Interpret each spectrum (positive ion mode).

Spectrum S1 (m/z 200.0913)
74.0963 (900)
88.9684 (365)
122.0599 (2074) C7H8NO+ loss of C2H6O3
125.0026 (424)
128.9507 (1650)
131.0013 (657)
135.9455 (414)
136.0757 (2568) C8H10NO+ loss of CH2O2 + H2O
140.0705 (6137) C7H10NO2+ loss of C2H4O2
146.9616 (787)
149.0122 (655)
153.0739 (530)
154.0862 (3632) C8H12NO2+ loss of CH2O2
158.9614 (630)
164.0705 (1142) C9H10NO2+ loss of 2 H2O
176.9737 (372)
182.0811 (9999) C9H12NO3+ loss of H2O
200.0915 (8637) C9H14NO4+ precursor
Interpretation: The ion is C9H14NO4+. Confidence 0.96. It comes off at 2.3 min.

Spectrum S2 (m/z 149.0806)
57.0338 (9999) C3H5O+ loss of C3H8O3
59.0494 (1261) C3H7O+ loss of C3H6O3
75.0440 (7411) C3H7O2+ loss of C3H6O2
79.0541 (905)
83.0491 (587) C5H7O+ loss of CH6O3
87.0440 (4052) C4H7O2+ loss of C2H6O2
93.0698 (2037)
97.0076 (954)
101.0597 (901) C5H9O2+ loss of CH4O2
103.0541 (3652)
107.0491 (1627)
121.0281 (441)
121.0648 (1869)
130.0078 (453)
131.0017 (531)
131.0493 (1113)
131.0703 (2654) C6H11O3+ loss of H2O
149.0809 (2275) C6H13O4+ precursor
Interpretation: The ion is C6H13O4+. Confidence 0.99. It comes off at 2.3 min.

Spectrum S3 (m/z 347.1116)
123.0440 (7743) C7H7O2+
147.0440 (307)
161.0596 (846) C10H9O2+ loss of C8H10O5
163.0391 (362)
189.0544 (904) C11H9O3+ loss of C7H10O4
219.0648 (815) C12H11O4+ loss of C6H8O3
221.0923 (619)
235.0751 (445) C16H11O2+ loss of C2H8O5
241.0856 (411) C15H13O3+ loss of C3H6O4
242.0569 (337)
253.0853 (917) C16H13O3+ loss of C2H6O4
263.0698 (774) C17H11O3+ loss of CH8O4
265.0856 (3703) C17H13O3+ loss of CH6O4
281.0805 (9999) C17H13O4+ loss of CH6O3
283.0963 (2573) C17H15O4+ loss of CH2O2 + H2O
293.0805 (2433) C18H13O4+ loss of 3 H2O
299.0911 (2217) C17H15O5+ loss of CH4O2
311.0912 (1698) C18H15O5+ loss of 2 H2O
Interpretation: Ion C18H19O7+, likely [M+H]+ of C18H18O7; structure open. Confidence 0.88. It comes off at 2.4 min.

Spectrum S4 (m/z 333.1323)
72.0808 (508)
86.0963 (642)
123.0440 (9999) C7H7O2+
137.0596 (1687) C8H9O2+ loss of C10H12O4
149.0597 (1466) C9H9O2+ loss of C9H12O4
161.0597 (1499) C10H9O2+ loss of C8H12O4
173.0596 (525) C11H9O2+ loss of C7H12O4
175.0755 (983) C11H11O2+ loss of C7H10O4
185.1649 (415)
187.0751 (1018) C12H11O2+ loss of C6H10O4
192.1017 (402)
205.0858 (316)
258.0057 (308)
268.0721 (288)
279.1017 (870) C18H15O3+ loss of 3 H2O
282.0879 (382)
285.1121 (377)
297.1121 (2719) C18H17O4+ loss of 2 H2O
Interpretation: Ion C18H21O6+, likely [M+H]+ of C18H20O6; structure open. Confidence 0.96. It comes off at 2.5 min.

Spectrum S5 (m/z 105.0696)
53.0389 (320) C4H5+ loss of C4H4
76.0263 (60)
77.0384 (63)
79.0541 (1911) C6H7+ loss of C2H2
95.0490 (626)
103.0541 (1434)
105.0698 (9999) C8H9+ precursor
Interpretation: The ion is C8H9+. Confidence 1.00. It comes off at 2.5 min.

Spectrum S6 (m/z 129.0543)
55.0546 (9608) C4H7+ loss of C2H2O3
57.0338 (2333) C3H5O+ loss of C3H4O2
59.0494 (1704) C3H7O+ loss of C3H2O2
73.0284 (1057) C3H5O2+ loss of C3H4O
82.0652 (477)
83.0491 (9999) C5H7O+ loss of CH2O2
83.0854 (666)
84.0150 (1747)
84.0443 (828)
86.0063 (512)
86.0115 (987)
93.0203 (1139)
95.0166 (1127)
96.0245 (397)
101.0597 (3183) C5H9O2+ loss of CO
111.0440 (6791) C6H7O2+ loss of H2O
112.0995 (1185)
129.0547 (4094) C6H9O3+ precursor
Interpretation: The ion is C6H9O3+. Confidence 0.99. It comes off at 2.6 min.

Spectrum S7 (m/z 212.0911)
125.0962 (342)
129.9346 (480)
138.0551 (719) C7H8NO2+ loss of C3H6O2
138.0913 (923) C8H12NO+ loss of C2H2O3
142.0500 (423) C6H8NO3+ loss of C4H6O
146.9737 (2715)
147.9447 (603)
150.0549 (5336) C8H8NO2+ loss of C2H6O2
164.9845 (735)
166.0498 (3474) C8H8NO3+ loss of C2H6O
166.0862 (9999) C9H12NO2+ loss of CH2O2
169.9899 (2329)
170.9926 (391)
176.0707 (1069) C10H10NO2+ loss of 2 H2O
184.0601 (780) C8H10NO4+ loss of C2H4
194.0445 (1405)
194.0810 (2137) C10H12NO3+ loss of H2O
212.0913 (3767) C10H14NO4+ precursor
Interpretation: Tentative composition C10H14NO4+. Confidence 0.59. It comes off at 2.7 min.

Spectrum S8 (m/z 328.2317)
86.0966 (256)
89.0596 (9999) C4H9O2+
98.9840 (705)
133.0859 (8178) C6H13O3+ loss of C8H21NO4
135.0231 (254)
169.0756 (254)
177.1121 (1777) C8H17O4+ loss of C6H17NO3
194.0809 (535)
195.1226 (501) C8H19O5+ loss of C6H15NO2
210.0343 (568)
237.1013 (215)
238.1053 (234)
253.0963 (295)
281.0911 (652)
282.0956 (577)
283.1754 (2285) C12H27O7+ loss of C2H7N
299.1011 (302)
310.1278 (1568)
Interpretation: Ion C14H34NO7+, likely [M+NH4]+ of C14H30O7; structure open. Class: Organooxygen compounds. Confidence 0.92. It comes off at 2.8 min.
Candidates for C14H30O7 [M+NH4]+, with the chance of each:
CCOCCOCCOCCOCCOCCOCCO, p=0.48
CCC(O)COCCOCCOCCOCCOCCO, p=0.03
other, p=0.49

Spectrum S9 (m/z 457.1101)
57.0338 (592) C3H5O+
69.0335 (710) C4H5O+
71.0491 (765) C4H7O+
81.0335 (2729) C5H5O+
98.9843 (638) H4O4P+
99.0440 (2134) C5H7O2+
117.0545 (2988) C5H9O3+
218.0922 (536) C11H12N3O2+
243.0875 (9091) C12H11N4O2+ from *n1c2nc(=O)[nH]c(=O)c-2nc2cc(C)c(C)cc21
323.1132 (847)
341.1237 (2590)
359.1344 (9999) C17H19N4O5+ loss of H3PO4
377.1439 (1107)
396.0947 (2459) C16H19N3O7P+ loss of CH3NO2
397.0777 (636)
414.1067 (1439) C16H21N3O8P+ loss of HNCO
421.0905 (2243) C17H18N4O7P+ loss of 2 H2O
439.1006 (6215) C17H20N4O8P+ loss of H2O
Interpretation: [M+H]+, C17H21N4O9P, c1(C)cc2c(cc1C)nc1c(=O)[nH]c(=O)nc-1n2CC(O)C(O)C(O)COP(=O)(O)O, flavin mononucleotide [level 2]. Compound class: Nucleosides, nucleotides, and analogues / Flavin nucleotides. It comes off at 2.8 min.

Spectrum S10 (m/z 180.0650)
56.9650 (1662)
79.0541 (217)
80.0493 (252)
97.9912 (1318)
106.0650 (1383) C7H8N+ loss of C2H2O3
108.0442 (9999) C6H6NO+ loss of C3H4O2
116.0017 (435)
120.0444 (231)
120.0806 (969)
124.0391 (145)
124.0756 (152)
133.0344 (284)
134.0598 (4741) C8H8NO+ loss of CH2O2
148.0391 (452) C8H6NO2+ loss of CH4O
152.0704 (7607) C8H10NO2+ loss of CO
156.0504 (362)
157.0518 (161)
180.0652 (1950) C9H10NO3+ precursor
Interpretation: The ion is C9H10NO3+. Confidence 1.00. It comes off at 2.9 min.

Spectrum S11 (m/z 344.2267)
86.0964 (446)
89.0597 (9999) C4H9O2+ from *CCOCCO
133.0858 (6489) C6H13O3+ from *CCOCCOCCO
138.0552 (115)
164.9842 (784)
177.1121 (1099) C8H17O4+ from *CCOCCOCCOCCO
208.0061 (132)
224.0000 (461)
224.0908 (101)
230.1023 (125)
245.0511 (100)
254.0106 (563)
281.0854 (117)
327.0974 (158)
327.2007 (451) C14H31O8+ loss of NH3
Interpretation: [M+NH4]+ of C14H30O8: heptaethylene glycol, OCCOCCOCCOCCOCCOCCOCCO. Class: Organooxygen compounds. Confidence 0.93. It comes off at 2.9 min.
Candidates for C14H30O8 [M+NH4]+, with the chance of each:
heptaethylene glycol, OCCOCCOCCOCCOCCOCCOCCO, p=0.93
other, p=0.07

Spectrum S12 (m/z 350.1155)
70.0651 (677) C4H8N+
79.0540 (148) C6H7+ from *c1ccccc1
96.0442 (106) C5H6NO+
106.0649 (9999) C7H8N+ from *C(N)c1ccccc1
114.0006 (995) C4H4NOS+
114.0370 (333) C5H8NS+
118.0649 (270) C8H8N+
146.0598 (184) C9H8NO+
160.0424 (2184) C6H10NO2S+ loss of C10H10N2O2
164.0526 (753) C9H10NS+ loss of C7H10N2O4
165.0656 (245) C8H9N2O2+ loss of C8H11NO2S
174.0547 (2130) C10H8NO2+ loss of C6H12N2O2S
192.0473 (2289) C10H10NOS+ loss of C6H10N2O3
193.0606 (151) C9H9N2O3+ loss of C7H11NOS
211.0709 (262) C9H11N2O4+ loss of C7H9NS
218.0266 (188) C11H8NO2S+ loss of C5H12N2O2
259.0894 (127) C14H15N2OS+ loss of C2H5NO3
Interpretation: [M+H]+ of Ampicillin (C16H19N3O4S); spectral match. CC1(C)SC2C(N=C(O)C(N)c3ccccc3)C(=O)N2C1C(=O)O. Class: Organoheterocyclic compounds / Lactams. It comes off at 2.9 min.

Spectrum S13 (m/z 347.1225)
123.0437 (142)
195.0932 (124)
203.0755 (137)
211.0863 (895) C13H11N2O+ loss of C4H8O5
222.0791 (169)
239.0813 (1985) C14H11N2O2+ loss of C3H8O4
241.0598 (460) C13H9N2O3+ loss of C4H10O3
247.0875 (159)
265.0967 (461) C16H13N2O2+ loss of CH6O4
275.0807 (564) C17H11N2O2+ loss of H8O4
283.1081 (875) C16H15N2O3+ loss of CH2O2 + H2O
293.0913 (2854) C17H13N2O3+ loss of 3 H2O
301.1176 (3276) C16H17N2O4+ loss of CH2O2
310.2371 (119)
311.1022 (5732) C17H15N2O4+ loss of 2 H2O
328.2478 (130)
329.1126 (9999) C17H17N2O5+ loss of H2O
347.1234 (3066) C17H19N2O6+ precursor
Interpretation: Ion C17H19N2O6+, likely [M+H]+ of C17H18N2O6; structure open. Class: Harmala alkaloids. Confidence 0.99. It comes off at 2.9 min.
Candidates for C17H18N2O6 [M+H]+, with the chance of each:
O=C(O)c1cc2c([nH]c3ccccc32)c(C(O)CC(O)C(O)CO)n1 (in silico), p=0.13
O=C(O)C(O)CC(O)C(O)C(O)c1nccc2c1[nH]c1ccccc12 (in silico), p=0.04
other, p=0.83

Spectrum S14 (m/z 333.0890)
70.0652 (7035) C4H8N+
91.0543 (2088) C7H7+
114.0008 (9945) C4H4NOS+
118.0649 (2189) C8H8N+
121.0105 (3938) C7H5S+
146.0600 (1972) C9H8NO+ loss of C7H9NO3S
162.0371 (2788) C9H8NS+ loss of C7H9NO4
164.0529 (6977) C9H10NS+ loss of C7H7NO4
165.0658 (3503) C8H9N2O2+ loss of C8H8O2S
173.1285 (8852)
174.0548 (3991) C10H8NO2+ loss of C6H9NO2S
190.0320 (4682) C10H8NOS+ loss of C6H9NO3
192.0480 (9491) C10H10NOS+ loss of C6H7NO3
193.0604 (2152) C9H9N2O3+ loss of C7H8OS
215.0486 (2842) C8H11N2O3S+ loss of C8H6O
218.0267 (9999) C11H8NO2S+ loss of C5H9NO2
236.0373 (3862) C11H10NO3S+ loss of C5H7NO
259.0897 (2149) C14H15N2OS+ loss of C2H2O3
Interpretation: Ion C16H17N2O4S+, likely [M+H]+ of C16H16N2O4S; structure open. Confidence 0.76. It comes off at 2.9 min.
Candidates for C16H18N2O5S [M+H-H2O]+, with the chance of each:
CC1(C)SC2C(NC(=O)C(O)c3ccccc3)C(=O)N2C1C(=O)O, p=0.11
other, p=0.89

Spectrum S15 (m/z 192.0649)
105.9629 (682)
107.9598 (425)
110.0089 (115)
114.0008 (116)
128.0191 (487)
133.0649 (124)
146.0599 (9999) C9H8NO+ loss of CH2O2
147.0633 (125)
148.0365 (332)
149.9526 (207)
151.0003 (110)
151.9497 (130)
167.9631 (129)
192.0647 (1112) C10H10NO3+ precursor
Interpretation: Ion C10H10NO3+, likely [M+H]+ of C10H9NO3; structure open. Class: Indoles and derivatives. Confidence 0.96. It comes off at 3.0 min.
Candidates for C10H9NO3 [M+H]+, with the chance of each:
5-hydroxyindole-3-acetic acid, O=C(O)Cc1c[nH]c2ccc(O)cc12, p=0.21
(2-oxo-2,3-dihydro-1H-indol-3-yl)acetic acid, O=C(O)CC1C(O)=Nc2ccccc21, p=0.09
other, p=0.70

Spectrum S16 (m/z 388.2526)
70.0653 (492)
86.0965 (126)
87.0440 (244)
89.0596 (9999) C4H9O2+ from *CCOCCO
107.0702 (138)
130.0858 (110)
133.0858 (5908) C6H13O3+ from *CCOCCOCCO
148.8827 (103)
177.1121 (1048) C8H17O4+ from *CCOCCOCCOCCO
198.1782 (111)
217.0373 (237)
227.0242 (112)
228.0233 (123)
229.0188 (953)
235.0484 (139)
257.0945 (145)
291.0736 (137)
383.3687 (118)
Interpretation: [M+NH4]+ of C16H34O9: Octaethylene glycol, OCCOCCOCCOCCOCCOCCOCCOCCO. Class: Organooxygen compounds. Confidence 0.90. It comes off at 3.0 min.
Candidates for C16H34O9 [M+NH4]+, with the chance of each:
Octaethylene glycol, OCCOCCOCCOCCOCCOCCOCCOCCO, p=0.90
other, p=0.10

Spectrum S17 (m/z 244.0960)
70.0653 (475) C4H8N+ loss of C10H6O3
79.0543 (235)
95.0603 (904)
96.0443 (7211) C5H6NO+ loss of C9H8O2
103.0542 (2514) C8H7+ loss of C6H7NO3
107.0491 (2010) C7H7O+ loss of C7H7NO2
112.0869 (627)
121.0649 (88)
130.0861 (166)
131.0491 (7094) C9H7O+ loss of C5H7NO2
149.0598 (1166) C9H9O2+ loss of C5H5NO
170.1176 (88)
198.0762 (97)
198.1127 (208)
221.0603 (261)
226.1339 (96)
226.1804 (172)
244.0967 (9999) C14H14NO3+ precursor
Interpretation: The ion is C14H14NO3+. Class: Phenylpropanoic acids. Confidence 0.94. It comes off at 3.1 min.
Candidates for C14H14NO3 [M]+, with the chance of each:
2-(3-hydroxypyridin-1-ium-1-yl)-3-phenylpropanoate, O=C(O)C(Cc1ccccc1)[n+]1cccc(O)c1, p=0.30
other, p=0.70

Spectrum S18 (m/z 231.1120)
74.0237 (710) C2H4NO2+ loss of C11H11N
105.9629 (701)
130.0652 (2053) C9H8N+ loss of C4H7NO2
144.0808 (969) C10H10N+ loss of C3H5NO2
146.0599 (938) C9H8NO+ loss of C4H7NO
149.0120 (2018)
149.9532 (642)
154.0647 (572) C11H8N+ loss of C2H7NO2
156.1020 (4091)
156.9788 (650)
158.0965 (9999) C11H12N+ loss of C2H3NO2
164.9845 (683)
167.9633 (605)
168.0807 (1831) C12H10N+ loss of CH5NO2
188.0706 (4751) C11H10NO2+ loss of C2H5N
201.0051 (900)
214.0861 (3359) C13H12NO2+ loss of NH3
231.1141 (1018) C13H15N2O2+ precursor
Interpretation: [M+H]+ of C13H14N2O2. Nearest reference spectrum Tetrahydroharman-3-carboxylic acid, [nH]1c2c(c3ccccc13)CC(C(=O)O)NC2C; the fit is partial, so an isomer is as likely. Class: Alkaloids and derivatives / Harmala alkaloids. It comes off at 3.1 min.

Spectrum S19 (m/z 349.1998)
106.0649 (639)
109.1013 (668) C8H13+
133.1016 (588) C10H13+
140.0710 (1169)
154.0865 (543)
188.0712 (783)
239.1796 (900) C18H23+ loss of C2H6O5
254.0805 (4714)
257.1896 (1957) C18H25O+ loss of C2H4O4
259.0591 (787)
267.1743 (2634) C19H23O+ loss of CH6O4
271.1061 (792)
273.1843 (608) C18H25O2+ loss of C2H4O3
285.1844 (9999) C19H25O2+ loss of CH2O2 + H2O
289.1180 (1034)
303.1946 (4084) C19H27O3+ loss of CH2O2
331.1284 (5371)
331.1895 (738) C20H27O4+ loss of H2O
Interpretation: The ion is C20H29O5+. Confidence 0.99. It comes off at 3.1 min.

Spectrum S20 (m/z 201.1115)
57.0338 (1614) C3H5O+ loss of C7H12O3
81.0699 (698) C6H9+ loss of C4H8O4
93.0699 (539) C7H9+ loss of C3H8O4
95.0854 (787) C7H11+ loss of C3H6O4
101.0231 (729) C4H5O3+ loss of C6H12O
109.0647 (1905) C7H9O+ loss of C3H8O3
109.1012 (734) C8H13+ loss of C2H4O4
119.0855 (4279) C9H11+ loss of CH6O4
123.0804 (514) C8H11O+ loss of C2H6O3
127.0753 (9999) C7H11O2+ loss of C3H6O2
128.9508 (534)
137.0960 (5229) C9H13O+ loss of CH2O2 + H2O
147.0803 (596) C10H11O+ loss of 3 H2O
153.0911 (1372) C9H13O2+ loss of CH4O2
161.0295 (500)
165.0910 (1977) C10H13O2+ loss of 2 H2O
183.1015 (7211) C10H15O3+ loss of H2O
201.1118 (3376) C10H17O4+ precursor
Interpretation: The ion is C10H17O4+. Confidence 1.00. It comes off at 3.2 min.

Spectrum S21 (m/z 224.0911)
58.0654 (182)
93.0699 (289)
113.9637 (452)
121.0648 (224)
122.0599 (2766) C7H8NO+ loss of C4H6O3
141.9209 (642)
141.9585 (551)
155.9747 (218)
159.9316 (274)
159.9690 (537)
164.0705 (9999) C9H10NO2+ loss of C2H4O2
165.0546 (654) C9H9O3+ loss of C2H5NO
177.9564 (170)
182.0811 (7187) C9H12NO3+ loss of C2H2O
188.0699 (220)
200.9722 (205)
206.0812 (359)
224.0942 (444) C11H14NO4+ precursor
Interpretation: Ion C11H14NO4+, likely [M+H]+ of C11H13NO4; structure open. Class: Phenylpropanoic acids. Confidence 0.96. It comes off at 3.2 min.
Candidates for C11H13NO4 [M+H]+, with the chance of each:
3-(3-acetamido-4-hydroxyphenyl)propanoic acid, CC(=O)Nc1cc(CCC(=O)O)ccc1O, p=0.26
other, p=0.74

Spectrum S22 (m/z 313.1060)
107.0490 (2118) C7H7O+
123.0440 (9999) C7H7O2+ loss of C11H10O3
145.0648 (1160) C10H9O+ loss of C8H8O4
157.0651 (682) C11H9O+ loss of C7H8O4
159.0801 (336)
177.0552 (167)
199.0391 (172)
217.0495 (399)
226.0623 (362)
227.0708 (330)
239.0702 (336)
241.0496 (652) C14H9O4+ loss of C4H8O
249.0910 (341)
267.1013 (2007) C17H15O3+ loss of CH2O2
277.0857 (4360) C18H13O3+ loss of 2 H2O
280.0718 (168)
295.0962 (1218) C18H15O4+ loss of H2O
313.1049 (795) C18H17O5+ precursor
Interpretation: The ion is C18H17O5+. Confidence 1.00. It comes off at 3.2 min.

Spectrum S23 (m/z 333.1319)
86.0965 (879)
123.0439 (3723) C7H7O2+
145.0647 (1434) C10H9O+ loss of C8H12O5
149.0597 (9999) C9H9O2+ loss of C9H12O4
161.0598 (723) C10H9O2+ loss of C8H12O4
173.1287 (1974)
174.1316 (496)
179.0699 (749) C10H11O3+ loss of C8H10O3
187.0753 (4492) C12H11O2+ loss of C6H10O4
205.0855 (2287) C12H13O3+ loss of C6H8O3
227.1068 (510) C15H15O2+ loss of C3H6O4
237.0907 (568) C16H13O2+ loss of C2H8O4
251.1068 (970) C17H15O2+ loss of CH6O4
255.1011 (1245) C16H15O3+ loss of C2H6O3
258.0920 (443)
261.0903 (424) C18H13O2+ loss of H8O4
279.1012 (6625) C18H15O3+ loss of 3 H2O
297.1118 (5815) C18H17O4+ loss of 2 H2O
Interpretation: The ion is C18H21O6+. Confidence 1.00. It comes off at 3.2 min.

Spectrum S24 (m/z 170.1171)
55.0545 (2104) C4H7+ loss of C5H9NO2
67.0543 (2025) C5H7+ loss of C4H9NO2
79.0541 (2683) C6H7+ loss of C3H9NO2
81.0698 (948) C6H9+ loss of C3H7NO2
83.0854 (4985) C6H11+ loss of C3H5NO2
86.0600 (971) C4H8NO+ loss of C5H8O
93.0698 (1723) C7H9+ loss of C2H7NO2
97.1011 (9184) C7H13+ loss of C2H3NO2
107.0854 (8778) C8H11+ loss of CH5NO2
109.1011 (1182) C8H13+ loss of CH3NO2
124.1120 (5639) C8H14N+ loss of CH2O2
125.0960 (9999) C8H13O+ loss of CH3NO
128.9505 (1217)
135.0802 (4860) C9H11O+ loss of H2O + NH3
142.1225 (4206) C8H16NO+ loss of CO
152.1068 (1972) C9H14NO+ loss of H2O
153.0909 (2455) C9H13O2+ loss of NH3
170.1173 (8783) C9H16NO2+ precursor
Interpretation: The ion is C9H16NO2+. Confidence 1.00. It comes off at 3.3 min.

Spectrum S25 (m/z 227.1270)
95.0491 (975) C6H7O+ loss of C6H12O3
97.0648 (391)
99.0440 (555) C5H7O2+ loss of C7H12O2
107.0855 (378)
115.0753 (1455) C6H11O2+ loss of C6H8O2
119.0854 (556) C9H11+ loss of C3H8O4
121.1011 (9999) C9H13+ loss of C3H6O4
133.1011 (847) C10H13+ loss of C2H6O4
145.1009 (374)
149.0960 (567) C10H13O+ loss of C2H6O3
153.0909 (1016) C9H13O2+ loss of C3H6O2
162.9891 (471)
163.1116 (2403) C11H15O+ loss of CH2O2 + H2O
173.1325 (428)
181.1222 (1218) C11H17O2+ loss of CH2O2
191.1064 (2479) C12H15O2+ loss of 2 H2O
209.1169 (630) C12H17O3+ loss of H2O
227.1258 (2162) C12H19O4+ precursor
Interpretation: The ion is C12H19O4+. Confidence 1.00. It comes off at 3.3 min.

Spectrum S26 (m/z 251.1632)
81.0698 (3840) C6H9+ loss of C9H14O3
93.0698 (2834) C7H9+ loss of C8H14O3
95.0855 (3818) C7H11+ loss of C8H12O3
105.0697 (2182) C8H9+ loss of C7H14O3
107.0857 (3156) C8H11+ loss of C7H12O3
109.0649 (2416) C7H9O+ loss of C8H14O2
109.1010 (1959) C8H13+ loss of C7H10O3
133.1009 (3718) C10H13+ loss of C5H10O3
147.1171 (2398) C11H15+ loss of C4H8O3
149.0959 (2063) C10H13O+ loss of C5H10O2
173.1324 (3000) C13H17+ loss of C2H6O3
175.1117 (2600) C12H15O+ loss of C3H8O2
191.1427 (2917) C13H19O+ loss of C2H4O2
193.1220 (2946) C12H17O2+ loss of C3H6O
205.1582 (2932) C14H21O+ loss of CH2O2
211.1443 (2990)
233.1538 (3689) C15H21O2+ loss of H2O
251.1637 (9999) C15H23O3+ precursor
Interpretation: The ion is C15H23O3+. Confidence 1.00. It comes off at 3.4 min.

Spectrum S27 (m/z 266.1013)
84.0443 (2212) C4H6NO+ loss of C9H10O4
91.0541 (3735) C7H7+ benzyl/tropylium
102.0548 (2251) C4H8NO2+ loss of C9H8O3
130.0498 (9999) C5H8NO3+ loss of C8H8O2
148.0603 (4423) C5H10NO4+ from *NC(CCC(=O)O)C(=O)O
165.0545 (527)
181.0126 (235)
205.0862 (328)
219.1018 (191)
220.0601 (180)
220.0951 (277)
223.0960 (205)
248.0557 (302)
Interpretation: Neutral formula C13H15NO5 ([M+H]+); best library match N-Phenylacetylglutamic acid, SMILES O=C(O)CCC(NC(=O)Cc1ccccc1)C(=O)O. (Carboxylic acids and derivatives). It comes off at 3.4 min.

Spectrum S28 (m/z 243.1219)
71.0488 (331)
85.0283 (436) C4H5O2+ loss of C8H14O3
107.0852 (361)
119.0854 (4460) C9H11+ loss of C3H8O5
125.0598 (351)
133.0645 (380)
133.1012 (1802) C10H13+ loss of C2H6O5
137.0963 (1226) C9H13O+ loss of C3H6O4
149.0114 (446)
151.1117 (445) C10H15O+ loss of C2H4O4
161.0294 (452)
161.0960 (4018) C11H13O+ loss of CH6O4
165.0909 (4865) C10H13O2+ loss of C2H6O3
179.1065 (9999) C11H15O2+ loss of CH2O2 + H2O
189.0907 (1639) C12H13O2+ loss of 3 H2O
207.1017 (2032) C12H15O3+ loss of 2 H2O
225.1111 (494) C12H17O4+ loss of H2O
243.1200 (1149) C12H19O5+ precursor
Interpretation: Ion C12H19O5+, likely [M+H]+ of C12H18O5; structure open. Confidence 0.93. It comes off at 3.4 min.

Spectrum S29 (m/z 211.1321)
69.0699 (1075) C5H9+ from *CC=CCC
91.0542 (601) C7H7+ loss of C5H12O3
93.0698 (812) C7H9+ loss of C5H10O3
105.0698 (748) C8H9+ loss of C4H10O3
107.0853 (539) C8H11+ loss of C4H8O3
109.0647 (573) C7H9O+ loss of C5H10O2
131.0854 (623) C10H11+ loss of C2H8O3
133.1010 (9999) C10H13+ loss of C2H6O3
137.0596 (848) C8H9O2+ loss of C4H10O
146.9737 (1423)
147.1167 (2440) C11H15+ loss of CH2O2 + H2O
151.1116 (7651) C10H15O+ from *C1CCC(=O)C1CC=CCC
155.0701 (2424) C8H11O3+ from *CC1C(=O)CCC1CC(=O)O
165.1272 (631) C11H17O+ loss of CH2O2
169.9897 (1485)
175.1115 (1261) C12H15O+ loss of 2 H2O
193.1221 (3342) C12H17O2+ loss of H2O
211.1311 (2232) C12H19O3+ precursor
Interpretation: [M+H]+ of Jasmonic acid (C12H18O3); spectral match. CCC=CCC1C(=O)CCC1CC(=O)O. Belongs to Lipids and lipid-like molecules / Fatty Acyls. It comes off at 3.5 min.

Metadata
Organism: Hylobates lar
Mass spectrometer: Q Exactive
Extract: 50% methanol
Method: LC-MS/MS, Q Exactive, DDA
Material: feces
Data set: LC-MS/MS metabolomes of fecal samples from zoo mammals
